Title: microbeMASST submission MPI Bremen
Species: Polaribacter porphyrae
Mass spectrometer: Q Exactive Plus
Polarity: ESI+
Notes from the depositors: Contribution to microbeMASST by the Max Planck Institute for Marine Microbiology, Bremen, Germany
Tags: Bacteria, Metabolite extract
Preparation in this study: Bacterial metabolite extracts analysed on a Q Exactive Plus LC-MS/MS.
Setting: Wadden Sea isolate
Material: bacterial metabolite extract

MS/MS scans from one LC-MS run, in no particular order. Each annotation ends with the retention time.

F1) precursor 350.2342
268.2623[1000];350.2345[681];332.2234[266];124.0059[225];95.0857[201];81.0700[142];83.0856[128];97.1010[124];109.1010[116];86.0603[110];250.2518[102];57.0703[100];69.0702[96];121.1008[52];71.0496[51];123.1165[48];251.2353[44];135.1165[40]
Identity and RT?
Likely formula C17H35NO4S ([M+H]+, ion C17H36NO4S+). (p = 0.83). Elutes at 18.7 min.
Annotated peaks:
  57.0703: C4H9+
  69.0702: C5H9+
  71.0496: C4H7O+
  81.0700: C6H9+
  83.0856: C6H11+
  86.0603: C4H8NO+
  95.0857: C7H11+
  97.1010: C7H13+
  109.1010: C8H13+
  121.1008: C9H13+
  123.1165: C9H15+
  124.0059: C2H6NO3S+
  135.1165: C10H15+
  250.2518: C17H32N+ loss of H4O4S
  268.2623: C17H34NO+ loss of H2O3S
  350.2345: precursor

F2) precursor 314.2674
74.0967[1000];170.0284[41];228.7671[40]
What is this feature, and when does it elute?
The ion is C18H36NO3+. (p = 0.99). Elutes at 16.8 min.
Annotated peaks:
  74.0967: C4H12N+

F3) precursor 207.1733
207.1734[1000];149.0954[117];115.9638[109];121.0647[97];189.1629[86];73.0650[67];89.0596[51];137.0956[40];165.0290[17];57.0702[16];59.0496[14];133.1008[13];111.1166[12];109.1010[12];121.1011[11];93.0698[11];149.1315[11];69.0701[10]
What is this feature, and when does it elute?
Likely formula C14H22O ([M+H]+, ion C14H23O+). (p = 0.95). Elutes at 17.0 min.
Structure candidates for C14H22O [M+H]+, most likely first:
  2,6-Di-tert-butylphenol, CC(C)(C)c1cccc(C(C)(C)C)c1O: 0.15
  Cashmeran, CC1C(C)(C)C2=C(C(=O)CCC2)C1(C)C: 0.04
  other: 0.81
Annotated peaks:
  57.0702: C4H9+ loss of C10H14O
  59.0496: C3H7O+ loss of C11H16
  69.0701: C5H9+ loss of C9H14O
  73.0650: C4H9O+ loss of C10H14
  93.0698: C7H9+ loss of C7H14O
  109.1010: C8H13+ loss of C6H10O
  111.1166: C8H15+ loss of C6H8O
  121.0647: C8H9O+ loss of C6H14
  121.1011: C9H13+ loss of C5H10O
  133.1008: C10H13+ loss of C4H10O
  137.0956: C9H13O+ loss of C5H10
  149.0954: C10H13O+ loss of C4H10
  149.1315: C11H17+ loss of C3H6O
  189.1629: C14H21+ loss of H2O
  207.1734: precursor

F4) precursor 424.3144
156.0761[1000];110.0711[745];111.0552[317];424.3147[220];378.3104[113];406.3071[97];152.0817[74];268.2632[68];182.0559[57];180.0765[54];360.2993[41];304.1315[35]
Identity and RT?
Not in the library, but it fragments like 3-hydroxytetradecanoyl histidine (CCCCCCCCCCCC(O)CC(=O)NC(Cc1c[nH]cn1)C(=O)O) offset by +42.0470 = +C3H6. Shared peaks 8, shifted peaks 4. Likely C23H41N3O4, observed as [M+H]+. Reads as C3H6 more (longer chain). Elutes at 17.8 min.
Annotated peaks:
  110.0711: C5H8N3+
  111.0552: C5H7N2O+
  152.0817: C7H10N3O+
  156.0761: C6H10N3O2+
  180.0765: C8H10N3O2+
  182.0559: C7H8N3O3+
  268.2632: C17H34NO+ loss of C6H8N2O3
  360.2993: C22H38N3O+ loss of CH2O2 + H2O
  378.3104: C22H40N3O2+ loss of CH2O2
  424.3147: precursor

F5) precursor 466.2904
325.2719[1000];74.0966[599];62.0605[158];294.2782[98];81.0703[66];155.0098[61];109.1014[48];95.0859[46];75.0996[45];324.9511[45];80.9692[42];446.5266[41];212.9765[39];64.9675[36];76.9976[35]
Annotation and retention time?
LPE 17:1, C22H44NO7P, [M+H]+; lysophosphatidylethanolamine by its class-specific fragments. Double-bond position and branching are not determined. Elutes at 19.0 min.
Annotated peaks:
  62.0605: C2H8NO+
  74.0966: C4H12N+
  81.0703: C6H9+
  95.0859: C7H11+
  109.1014: C8H13+
  155.0098: C3H8O5P+
  294.2782: C19H36NO+ loss of C3H9O6P

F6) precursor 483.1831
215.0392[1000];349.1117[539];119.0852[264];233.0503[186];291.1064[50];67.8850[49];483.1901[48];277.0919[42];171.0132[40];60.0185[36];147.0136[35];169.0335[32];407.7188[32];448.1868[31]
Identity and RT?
C23H31O11+ fits the precursor and fragments; [M+H]+ of C23H30O11. Structure not assigned. Elutes at 17.8 min.
Annotated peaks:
  119.0852: C9H11+
  171.0132: C3H7O8+
  215.0392: C5H11O9+
  233.0503: C5H13O10+
  277.0919: C11H17O8+
  291.1064: C12H19O8+ loss of C11H12O3
  349.1117: C14H21O10+ loss of C9H10O
  483.1901: precursor

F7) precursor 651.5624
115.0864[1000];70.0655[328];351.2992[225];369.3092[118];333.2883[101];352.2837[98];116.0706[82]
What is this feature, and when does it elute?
Likely formula C39H74N2O5 ([M+H]+, ion C39H75N2O5+). Class: Carboxylic acids and derivatives. (p = 0.96). Elutes at 17.3 min.
Structure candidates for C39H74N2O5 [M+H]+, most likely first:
  CCCCCCCCC=CCCCCCCCC(=O)OC(CCCCCCCCCCCCC)CC(=O)NC(CCCN)C(=O)O (in silico): 0.09
  CCCCCCCCC=CCCCCCCCC(=O)OC(CCCCCCCC)CCCCCCC(=O)NC(CCCN)C(=O)O: 0.07
  other: 0.84
Annotated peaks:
  70.0655: C4H8N+
  115.0864: C5H11N2O+
  116.0706: C5H10NO2+
  333.2883: C21H37N2O+
  351.2992: C21H39N2O2+
  352.2837: C21H38NO3+
  369.3092: C21H41N2O3+

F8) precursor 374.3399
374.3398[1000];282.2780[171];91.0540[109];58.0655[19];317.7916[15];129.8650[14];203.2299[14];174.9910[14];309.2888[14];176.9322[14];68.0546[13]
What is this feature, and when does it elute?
Likely formula C25H44NO ([M]+, ion C25H44NO+). Class: Benzene and substituted derivatives. (p = 0.93). Elutes at 18.2 min.
Structure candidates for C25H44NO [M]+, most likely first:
  benzyl-hexadecanoyl-dimethylazanium, CCCCCCCCCCCCCCCC(=O)[N+](C)(C)Cc1ccccc1: 0.16
  CC(=O)CCCCCCCCCCCCCC[N+](C)(C)Cc1ccccc1 (in silico): 0.14
  other: 0.70
Annotated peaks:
  58.0655: C3H8N+
  91.0540: C7H7+
  282.2780: C18H36NO+ loss of C7H8
  374.3398: precursor

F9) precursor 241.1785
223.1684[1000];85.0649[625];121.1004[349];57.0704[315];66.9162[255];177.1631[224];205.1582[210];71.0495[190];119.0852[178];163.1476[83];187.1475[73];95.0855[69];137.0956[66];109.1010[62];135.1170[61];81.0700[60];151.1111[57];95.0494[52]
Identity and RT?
The ion is C14H25O3+. (p = 1.00). Elutes at 17.4 min.
Annotated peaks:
  57.0704: C4H9+ loss of C10H16O3
  71.0495: C4H7O+ loss of C10H18O2
  81.0700: C6H9+ loss of C8H16O3
  85.0649: C5H9O+ loss of C9H16O2
  95.0494: C6H7O+ loss of C8H18O2
  95.0855: C7H11+ loss of C7H14O3
  109.1010: C8H13+ loss of C6H12O3
  119.0852: C9H11+ loss of C5H14O3
  121.1004: C9H13+ loss of C5H12O3
  135.1170: C10H15+ loss of C4H10O3
  137.0956: C9H13O+ loss of C5H12O2
  151.1111: C10H15O+ loss of C4H10O2
  163.1476: C12H19+ loss of C2H6O3
  177.1631: C13H21+ loss of CH2O2 + H2O
  187.1475: C14H19+ loss of 3 H2O
  205.1582: C14H21O+ loss of 2 H2O
  223.1684: C14H23O2+ loss of H2O

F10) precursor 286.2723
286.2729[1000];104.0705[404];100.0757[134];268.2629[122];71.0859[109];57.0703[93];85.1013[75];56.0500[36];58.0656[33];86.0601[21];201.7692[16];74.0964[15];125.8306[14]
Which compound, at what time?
Likely formula C17H35NO2 ([M+H]+, ion C17H36NO2+). (p = 0.74). Elutes at 17.3 min.
Structure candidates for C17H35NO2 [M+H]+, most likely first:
  4-oxido-4-tridecylmorpholin-4-ium, CCCCCCCCCCCCC[N+]1([O-])CCOCC1: 0.10
  other: 0.90
Annotated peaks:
  56.0500: C3H6N+
  57.0703: C4H9+
  58.0656: C3H8N+
  71.0859: C5H11+
  85.1013: C6H13+
  86.0601: C4H8NO+
  100.0757: C5H10NO+ loss of C12H26O
  104.0705: C4H10NO2+ loss of C13H26
  268.2629: C17H34NO+ loss of H2O
  286.2729: precursor

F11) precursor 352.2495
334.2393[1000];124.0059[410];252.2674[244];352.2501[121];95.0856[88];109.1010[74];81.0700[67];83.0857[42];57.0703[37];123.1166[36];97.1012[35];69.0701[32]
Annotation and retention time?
Likely formula C17H37NO4S ([M+H]+, ion C17H38NO4S+). Class: Organic sulfonic acids and derivatives. (p = 0.99). Elutes at 18.1 min.
Structure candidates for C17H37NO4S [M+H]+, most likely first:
  Capnine, CC(C)CCCCCCCCCCCC(O)C(N)CS(=O)(=O)O: 0.30
  CCCCCCCCCCCCCCC(O)C(N)CS(=O)(=O)O (in silico): 0.08
  other: 0.62
Annotated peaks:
  81.0700: C6H9+
  83.0857: C6H11+
  95.0856: C7H11+
  109.1010: C8H13+
  124.0059: C2H6NO3S+
  252.2674: C17H34N+ loss of H4O4S
  334.2393: C17H36NO3S+ loss of H2O
  352.2501: precursor

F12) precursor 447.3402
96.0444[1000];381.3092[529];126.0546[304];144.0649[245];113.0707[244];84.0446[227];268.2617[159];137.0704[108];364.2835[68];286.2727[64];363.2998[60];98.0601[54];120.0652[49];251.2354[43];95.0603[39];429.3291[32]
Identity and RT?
Ion formula probably C23H47N2O6+. (p = 0.51). Elutes at 17.0 min.
Annotated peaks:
  84.0446: C4H6NO+
  96.0444: C5H6NO+
  98.0601: C5H8NO+
  113.0707: C5H9N2O+
  120.0652: C4H10NO3+
  126.0546: C6H8NO2+
  137.0704: C7H9N2O+
  144.0649: C6H10NO3+
  286.2727: C17H36NO2+ loss of C6H11NO4
  363.2998: C22H39N2O2+ loss of CH8O4
  364.2835: C22H38NO3+ loss of CH9NO3
  381.3092: C22H41N2O3+ loss of CH6O3

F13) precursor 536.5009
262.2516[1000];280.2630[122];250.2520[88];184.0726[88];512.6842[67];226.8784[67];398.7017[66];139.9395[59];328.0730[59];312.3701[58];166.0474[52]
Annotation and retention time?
Likely formula C34H65NO3 ([M+H]+, ion C34H66NO3+). Class: Sphingolipids. (p = 0.93). Elutes at 18.1 min.
Annotated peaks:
  250.2520: C17H32N+
  262.2516: C18H32N+
  280.2630: C18H34NO+

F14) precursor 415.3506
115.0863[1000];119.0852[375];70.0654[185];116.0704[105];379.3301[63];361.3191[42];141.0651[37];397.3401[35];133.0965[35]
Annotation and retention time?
Likely formula C23H46N2O4 ([M+H]+, ion C23H47N2O4+). Class: Carboxylic acids and derivatives. (p = 1.00). Elutes at 18.9 min.
Structure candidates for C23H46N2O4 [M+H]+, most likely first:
  3-hydroxyoctadecanoyl ornithine, CCCCCCCCCCCCCCCC(O)CC(=O)NC(CCCN)C(=O)O: 0.19
  other: 0.81
Annotated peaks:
  70.0654: C4H8N+
  115.0863: C5H11N2O+
  116.0704: C5H10NO2+
  119.0852: C9H11+
  379.3301: C23H43N2O2+ loss of 2 H2O

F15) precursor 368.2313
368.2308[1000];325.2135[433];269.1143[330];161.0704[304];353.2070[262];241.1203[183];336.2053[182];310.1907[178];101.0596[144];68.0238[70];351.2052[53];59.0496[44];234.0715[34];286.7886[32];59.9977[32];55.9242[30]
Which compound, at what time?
Likely formula C22H29N3O2 ([M+H]+, ion C22H30N3O2+). (p = 0.92). Elutes at 19.0 min.
Structure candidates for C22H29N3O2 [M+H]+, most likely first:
  CCCCCCCc1c(C)[nH]c(C=C2N=C(c3ccc[nH]3)C=C2O)c1OC (in silico): 0.14
  CCCCCCCc1c(C)[nH]c(C=C2N=C(c3ccc[nH]3)C=C2OC)c1O (in silico): 0.03
  other: 0.83
Annotated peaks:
  59.0496: C3H7O+
  101.0596: C5H9O2+
  161.0704: C9H9N2O+
  241.1203: C14H15N3O+•
  310.1907: C19H24N3O+ loss of C3H6O
  325.2135: C20H27N3O+•
  336.2053: C21H26N3O+ loss of CH4O
  351.2052: C22H27N2O2+ loss of NH3
  368.2308: precursor
